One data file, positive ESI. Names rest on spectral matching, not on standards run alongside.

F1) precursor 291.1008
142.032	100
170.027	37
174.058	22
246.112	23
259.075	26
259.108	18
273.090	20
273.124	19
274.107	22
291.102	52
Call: The ion is C11H19N2O5S+. Class: Carboxylic acids and derivatives. tR 3.5 min.

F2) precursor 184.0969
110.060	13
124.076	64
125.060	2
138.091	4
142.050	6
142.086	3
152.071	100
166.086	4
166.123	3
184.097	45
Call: C9H14NO3+; most likely C9H13NO3 as [M+H]+. No structure assigned. tR 3.5 min.

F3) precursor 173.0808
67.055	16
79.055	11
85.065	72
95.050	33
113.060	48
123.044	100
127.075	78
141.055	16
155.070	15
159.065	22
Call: The ion is C8H13O4+. tR 3.6 min.

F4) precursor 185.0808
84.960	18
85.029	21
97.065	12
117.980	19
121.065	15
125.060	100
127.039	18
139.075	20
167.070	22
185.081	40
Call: C9H13O4+; most likely C9H12O4 as [M+H]+. No structure assigned. tR 3.6 min.

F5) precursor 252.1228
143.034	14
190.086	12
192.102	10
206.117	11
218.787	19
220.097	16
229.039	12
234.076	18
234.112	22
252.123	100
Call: The ion is C13H18NO4+. tR 3.6 min.

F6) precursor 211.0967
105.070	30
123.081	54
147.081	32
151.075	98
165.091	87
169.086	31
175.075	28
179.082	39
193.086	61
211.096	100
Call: C11H15O4+; most likely C11H14O4 as [M+H]+. No structure assigned. tR 3.6 min.

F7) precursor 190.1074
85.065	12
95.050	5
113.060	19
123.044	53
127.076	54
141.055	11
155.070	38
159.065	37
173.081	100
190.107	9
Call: C8H16NO4+; most likely C8H12O4 as [M+NH4]+. No structure assigned. tR 3.6 min.
Ranked candidates for C8H12O4 [M+NH4]+: methyl 5,5-dimethyl-2-oxooxolane-3-carboxylate, COC(=O)C1CC(C)(C)OC1=O (13%) | methyl (2R,3R)-2,3-dimethyl-5-oxooxolane-2-carboxylate, COC(=O)C1(C)OC(=O)CC1C (3%) | something else (84%)

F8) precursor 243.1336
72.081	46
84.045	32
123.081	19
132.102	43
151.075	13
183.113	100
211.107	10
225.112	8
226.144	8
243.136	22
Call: C11H19N2O4+; most likely C11H18N2O4 as [M+H]+. No structure assigned. Class: Carboxylic acids and derivatives. tR 3.6 min.

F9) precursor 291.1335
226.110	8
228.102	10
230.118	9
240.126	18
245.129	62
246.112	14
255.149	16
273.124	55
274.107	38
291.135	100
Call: The ion is C15H19N2O4+. tR 3.6 min.

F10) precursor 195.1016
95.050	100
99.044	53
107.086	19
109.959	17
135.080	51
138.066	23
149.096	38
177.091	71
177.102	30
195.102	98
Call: The ion is C11H15O3+. tR 3.6 min.

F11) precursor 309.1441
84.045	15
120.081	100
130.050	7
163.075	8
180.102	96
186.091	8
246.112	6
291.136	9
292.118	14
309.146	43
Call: The ion is C15H21N2O5+. tR 3.6 min.

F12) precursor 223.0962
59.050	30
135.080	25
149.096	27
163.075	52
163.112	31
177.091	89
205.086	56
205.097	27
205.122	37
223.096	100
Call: The ion is C12H15O4+. tR 3.7 min.

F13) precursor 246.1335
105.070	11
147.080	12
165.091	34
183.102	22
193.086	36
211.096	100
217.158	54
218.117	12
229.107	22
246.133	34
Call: C11H20NO5+; most likely C11H16O5 as [M+NH4]+. No structure assigned. tR 3.7 min.

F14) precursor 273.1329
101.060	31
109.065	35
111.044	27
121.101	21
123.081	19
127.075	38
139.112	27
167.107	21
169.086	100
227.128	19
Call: The ion is C13H21O6+. tR 3.7 min.

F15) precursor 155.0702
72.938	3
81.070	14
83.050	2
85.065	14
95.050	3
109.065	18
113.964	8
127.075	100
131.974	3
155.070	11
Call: The ion is C8H11O3+. tR 3.7 min.

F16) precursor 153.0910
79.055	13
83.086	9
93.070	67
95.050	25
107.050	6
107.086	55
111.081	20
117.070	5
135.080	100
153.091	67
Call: The ion is C9H13O2+. Possibly formed in the source. tR 3.7 min.

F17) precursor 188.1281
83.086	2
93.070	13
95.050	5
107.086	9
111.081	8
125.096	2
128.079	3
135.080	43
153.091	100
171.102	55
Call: C9H18NO3+; most likely C9H14O3 as [M+NH4]+. No structure assigned. tR 3.7 min.
Ranked candidates for C9H14O3 [M+NH4]+: 5-(4-oxopentyl)oxolan-2-one, CC(=O)CCCC1CCC(=O)O1 (22%) | 6-(3-oxobutyl)oxan-2-one, CC(=O)CCC1CCCC(=O)O1 (4%) | something else (74%)

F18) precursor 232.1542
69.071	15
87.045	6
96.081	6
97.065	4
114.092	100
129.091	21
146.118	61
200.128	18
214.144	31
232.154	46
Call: The ion is C11H22NO4+. Class: Fatty Acyls. tR 3.7 min.

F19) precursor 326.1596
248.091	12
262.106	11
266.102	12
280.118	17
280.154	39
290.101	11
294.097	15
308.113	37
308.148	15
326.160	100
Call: The ion is C16H24NO6+. Class: Carboxylic acids and derivatives. tR 3.7 min.

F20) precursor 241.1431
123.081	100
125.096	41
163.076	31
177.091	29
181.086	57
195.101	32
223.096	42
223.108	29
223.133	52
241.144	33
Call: C13H21O4+; most likely C13H20O4 as [M+H]+. No structure assigned. tR 3.8 min.

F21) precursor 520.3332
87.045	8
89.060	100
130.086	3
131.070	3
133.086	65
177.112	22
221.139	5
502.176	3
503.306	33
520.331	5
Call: Formula C22H46O12, ion [M+NH4]+. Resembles undecaethylene glycol (OCCOCCOCCOCCOCCOCCOCCOCCOCCOCCOCCO) but not peak for peak; possibly an isomer. tR 3.8 min.

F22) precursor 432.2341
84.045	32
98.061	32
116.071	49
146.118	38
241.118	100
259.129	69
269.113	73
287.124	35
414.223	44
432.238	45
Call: C19H34N3O8+; most likely C19H33N3O8 as [M+H]+. No structure assigned. Class: Polypeptides. tR 3.8 min.

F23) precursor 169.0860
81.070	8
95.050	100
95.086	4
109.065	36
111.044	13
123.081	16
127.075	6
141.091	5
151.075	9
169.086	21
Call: The ion is C9H13O3+. tR 3.8 min.

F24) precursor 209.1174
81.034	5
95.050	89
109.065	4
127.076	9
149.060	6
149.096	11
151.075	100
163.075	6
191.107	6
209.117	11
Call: The ion is C12H17O3+. tR 3.8 min.

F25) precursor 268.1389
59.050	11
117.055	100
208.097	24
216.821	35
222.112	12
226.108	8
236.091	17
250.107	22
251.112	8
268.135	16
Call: C10H22NO7+; most likely C10H18O7 as [M+NH4]+. No structure assigned. Class: Carboxylic acids and derivatives. tR 3.8 min.

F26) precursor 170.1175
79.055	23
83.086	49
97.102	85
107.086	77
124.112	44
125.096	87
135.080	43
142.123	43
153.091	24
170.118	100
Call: The ion is C9H16NO2+. tR 3.8 min.
Ranked candidates for C9H17NO3 [M+H-H2O]+: 9-amino-9-oxononanoic acid, NC(=O)CCCCCCCC(=O)O (10%) | something else (90%)

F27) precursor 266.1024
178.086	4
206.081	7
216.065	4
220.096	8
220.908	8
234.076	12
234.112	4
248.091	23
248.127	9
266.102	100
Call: The ion is C13H16NO5+. tR 3.8 min.
Ranked candidates for C13H15NO5 [M+H]+: CC12C=CC3(O1)C(C(=O)N1CCCOC13)C2C(=O)O (15%) | something else (85%)

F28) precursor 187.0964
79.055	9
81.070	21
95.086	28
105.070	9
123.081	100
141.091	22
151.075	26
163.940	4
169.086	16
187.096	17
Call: The ion is C9H15O4+. tR 3.9 min.

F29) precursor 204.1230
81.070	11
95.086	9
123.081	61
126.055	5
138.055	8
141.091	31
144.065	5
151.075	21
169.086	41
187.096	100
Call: The ion is C9H18NO4+. tR 3.9 min.

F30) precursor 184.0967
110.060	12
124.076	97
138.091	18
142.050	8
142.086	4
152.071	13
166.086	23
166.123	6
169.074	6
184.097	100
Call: The ion is C9H14NO3+. tR 3.9 min.

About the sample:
Study organism: Synechococcus and Environmental
Instrument: Q-Exactive HF
Study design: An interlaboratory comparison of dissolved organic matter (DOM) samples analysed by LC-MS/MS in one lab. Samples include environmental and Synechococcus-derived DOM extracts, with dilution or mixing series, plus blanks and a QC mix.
Preparation in this study: DOM extracted on PPL solid phase; LC-MS/MS on Q-Exactive HF in positive mode, data-dependent MS2.
Method: Q-Exactive HF, positive mode, MS2
Study: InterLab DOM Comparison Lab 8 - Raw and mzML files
Tags: InterLab DOM Samples
